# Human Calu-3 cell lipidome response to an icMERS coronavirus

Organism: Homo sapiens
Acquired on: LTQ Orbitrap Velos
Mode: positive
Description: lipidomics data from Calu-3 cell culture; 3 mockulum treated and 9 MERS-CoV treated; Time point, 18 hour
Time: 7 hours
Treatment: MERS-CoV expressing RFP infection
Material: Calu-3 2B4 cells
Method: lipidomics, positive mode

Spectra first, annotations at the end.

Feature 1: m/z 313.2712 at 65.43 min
strong (>30%): 313.2723 [C19H37O3+ (precursor)]
medium (5-30%): 95.0849 [C7H11+] 97.1006 [C7H13+] 109.1006 [C8H13+] 123.1163 [C9H15+] 239.2358 [C16H31O+ loss of C3H6O2] 257.2465 [C16H33O2+ loss of C3H4O]
weak (<5%): 103.0748 [C5H11O2+] 111.1162 [C8H15+] 117.0910 [C6H13O2+] 125.1315 131.1065 137.1321 [C10H17+] 145.1217 [C8H17O2+] 151.1473 [C11H19+] 153.1270 159.1380 165.1631 187.1690 221.2259 [C16H29+ loss of C3H8O3]
Feature 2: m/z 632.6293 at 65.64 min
strong (>30%): 264.2679 [C18H34N+]
medium (5-30%): 252.2681 [C17H34N+] 265.2713 282.2783 [C18H36NO+] 632.6276 [C42H82NO2+ (precursor)]
weak (<5%): 292.2991 614.6219
Feature 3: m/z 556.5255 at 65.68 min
strong (>30%): 115.0749 [C6H11O2+] 479.4807 [C32H63O2+ loss of C2H7NO2]
medium (5-30%): 129.0908 [C7H13O2+] 133.0854 143.1064 [C8H15O2+] 425.4329 [C28H57O2+] 451.4490 [C30H59O2+] 465.4585
weak (<5%): 108.0580 179.9526 224.1969 274.9605 458.9438 530.9301
Feature 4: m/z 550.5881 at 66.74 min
strong (>30%): 550.5894 [C37H76NO+ (precursor)]
medium (5-30%): 294.3147 [C20H40N+] 296.3301 [C20H42N+] 532.5799 [C37H74N+ loss of H2O]
weak (<5%): 298.3091 [C19H40NO+] 300.3250 [C19H42NO+] 533.5828
Feature 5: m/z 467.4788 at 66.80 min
strong (>30%): 95.0849 [C7H11+] 97.1005 [C7H13+] 103.0748 [C5H11O2+] 135.1163 [C10H15+] 139.1113 [C9H15O+] 149.1320 [C11H17+] 153.1269 [C10H17O+] 467.4805 [C31H63O2+ (precursor)]
medium (5-30%): 109.1007 [C8H13+] 111.1163 [C8H15+] 117.0905 [C6H13O2+] 121.1007 [C9H13+] 125.0955 [C8H13O+] 163.1476 [C12H19+] 167.1423 [C11H19O+] 177.1631 [C13H21+] 181.1581 [C12H21O+] 201.1840 [C12H25O2+] 215.1996 [C13H27O2+] 229.2155 [C14H29O2+] 243.2308 [C15H31O2+] 257.2465 [C16H33O2+]
Feature 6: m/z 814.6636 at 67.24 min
strong (>30%): 184.0727 [C5H15NO4P+] 339.2882 [C21H39O3+]
medium (5-30%): 95.0849 [C7H11+] 97.1005 [C7H13+] 109.1007 [C8H13+] 121.1007 [C9H13+] 124.9993 [C2H6O4P+] 294.3148 [C20H40N+] 378.4079 [C26H52N+] 395.3504 [C25H47O3+] 423.3817 [C27H51O3+] 476.3847 [C26H55NO4P+]
weak (<5%): 135.1164 [C10H15+] 185.0763 392.2913 451.4134 [C29H55O3+]
Feature 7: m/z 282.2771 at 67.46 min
strong (>30%): 247.2412 [C18H31+ loss of H2O + NH3] 265.2519 [C18H33O+ loss of NH3] 282.2781 [C18H36NO+ (precursor)]
medium (5-30%): 95.0850 [C7H11+] 97.0642 [C6H9O+] 97.1006 [C7H13+] 100.0752 [C5H10NO+] 109.1007 [C8H13+] 111.0800 [C7H11O+] 111.1163 [C8H15+] 114.0909 [C6H12NO+] 121.1008 [C9H13+] 123.1164 [C9H15+] 125.0956 [C8H13O+] 128.1066 [C7H14NO+] 135.1164 [C10H15+] 139.1115 [C9H15O+] 142.1223 [C8H16NO+] 149.1321 [C11H17+] 163.1477 177.1632 191.1790
Feature 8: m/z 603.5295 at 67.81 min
strong (>30%): 95.0850 [C7H11+] 603.5314 [C39H71O4+ (precursor)]
medium (5-30%): 93.0693 [C7H9+] 97.1006 [C7H13+] 107.0850 [C8H11+] 109.1007 [C8H13+] 111.1163 [C8H15+] 121.1008 [C9H13+] 123.1164 [C9H15+] 135.1164 [C10H15+] 137.1321 [C10H17+] 149.1321 [C11H17+] 151.1479 [C11H19+] 163.1478 [C12H19+] 165.1633 [C12H21+] 247.2411 [C18H31+] 265.2519 [C18H33O+] 338.3769
weak (<5%): 125.1319 [C9H17+] 153.1269 [C10H17O+] 191.1788 [C14H23+] 339.3798
Feature 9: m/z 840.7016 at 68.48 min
strong (>30%): 95.0849 [C7H11+] 146.9813 184.0726 495.4390 [C31H59O4+]
medium (5-30%): 91.0537 [C7H7+] 93.0694 [C7H9+] 97.1006 [C7H13+] 105.0695 [C8H9+] 109.1006 [C8H13+] 117.0690 [C9H9+] 119.0851 [C9H11+] 123.1163 [C9H15+] 129.0701 [C10H9+] 131.0852 [C10H11+] 145.1012 [C11H13+] 159.1154 [C12H15+] 183.1743 [C12H23O+] 207.9976 656.6295 657.6335 [C48H81+] 775.5389 822.8182
Feature 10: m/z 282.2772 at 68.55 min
strong (>30%): 247.2411 [C18H31+ loss of H2O + NH3] 265.2518 [C18H33O+ loss of NH3] 282.2780 [C18H36NO+ (precursor)]
medium (5-30%): 95.0849 [C7H11+] 97.1006 [C7H13+] 100.0751 [C5H10NO+] 109.1007 [C8H13+] 111.1163 [C8H15+] 114.0909 [C6H12NO+] 121.1008 [C9H13+] 128.1066 [C7H14NO+] 135.1164 [C10H15+] 142.1222 [C8H16NO+] 149.1320 [C11H17+] 163.1477 177.1631
weak (<5%): 111.0800 [C7H11O+] 123.1164 [C9H15+] 125.0956 [C8H13O+] 139.1113 [C9H15O+] 156.1379 [C9H18NO+] 170.1535 [C10H20NO+]
Feature 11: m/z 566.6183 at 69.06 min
strong (>30%): 566.6208 [C38H80NO+ (precursor)]
weak (<5%): 254.2837 [C17H36N+] 282.3148 [C19H40N+] 296.3304 [C20H42N+] 300.3258 [C19H42NO+] 310.3462 [C21H44N+] 324.3615 [C22H46N+] 338.3770 [C23H48N+] 352.3927 [C24H50N+] 548.6116 [C38H78N+ loss of H2O] 549.6157
Feature 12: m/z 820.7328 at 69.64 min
strong (>30%): 521.4544 [C33H61O4+] 549.4858 [C35H65O4+] 575.5019 [C37H67O4+]
medium (5-30%): 95.0849 [C7H11+] 97.1006 [C7H13+] 109.1007 [C8H13+] 111.1165 [C8H15+] 121.1007 [C9H13+] 123.1165 [C9H15+] 135.1164 [C10H15+] 149.1317 [C11H17+] 184.0730 211.2050 [C14H27O+] 237.2207 [C16H29O+] 265.2520 [C18H33O+] 522.4568 547.4703 [C35H63O4+] 550.4884 603.5325 [C39H71O4+]
weak (<5%): 137.1323 [C10H17+] 219.2099 [C16H27+] 247.2417

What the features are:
1 (313.2712): The ion is C19H37O3+.
2 (632.6293): [M+H-H2O]+ of Cer 18:1;O2/24:0, C42H83NO3 (rule-based lipid annotation).
3 (556.5255): Ion formula probably C34H70NO4+.
4 (550.5881): The ion is C37H76NO+.
5 (467.4788): Ion formula probably C31H63O2+.
6 (814.6636): The ion is C47H93NO7P+.
7 (282.2771): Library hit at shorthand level: FA 18:1 amide | C18H35NO | [M+H]+.
8 (603.5295): The ion is C39H71O4+.
9 (840.7016): triacylglycerol; TG 50:6; C53H90O6; [M+NH4]+. Only the total of carbons and double bonds is known.
10 (282.2772): [M+H]+ of FA 18:1 amide, C18H35NO; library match, given at the level the spectrum supports. The chain is known only by its carbons and double bonds.
11 (566.6183): C38H80NO+; most likely C38H79NO as [M+H]+. No structure assigned.
12 (820.7328): Level 3: TG 48:2 | C51H94O6 | [M+NH4]+. Sum composition; the individual chains are not resolved.
